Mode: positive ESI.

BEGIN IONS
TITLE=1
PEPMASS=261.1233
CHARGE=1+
70.0658 816 C4H8N+ (C10H9NO3 lost)
72.0814 155
74.0606 224
98.0606 126 C5H8NO+ (C9H9NO2 lost)
107.0492 197 C7H7O+ (C7H10N2O2 lost)
116.0711 81
118.0859 131
136.0753 999 C8H10NO+ (C6H7NO2 lost)
144.0652 66
147.0441 67 C9H7O2+ (C5H10N2O lost)
155.0804 182 C7H11N2O2+ (C7H6O lost)
167.0818 94
233.1281 99 C13H17N2O2+ (CO lost)
261.1225 851 C14H17N2O3+ (precursor)
END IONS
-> Tentative: cyclo(tyrosyl-prolyl) (C14H16N2O3, [M+H]+), O=C1C(Cc2ccc(O)cc2)N=C(O)C2CCCN12, or a close isomer. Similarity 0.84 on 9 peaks. Eluted at 7.6 min.

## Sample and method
Source: Streptomyces coelicolor
Mass spectrometer: Diones UltiMate 3000
Preparation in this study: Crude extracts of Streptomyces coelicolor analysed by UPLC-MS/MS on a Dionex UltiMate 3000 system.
Study: Streptomyces data August 2019
Keywords: Streptomyces
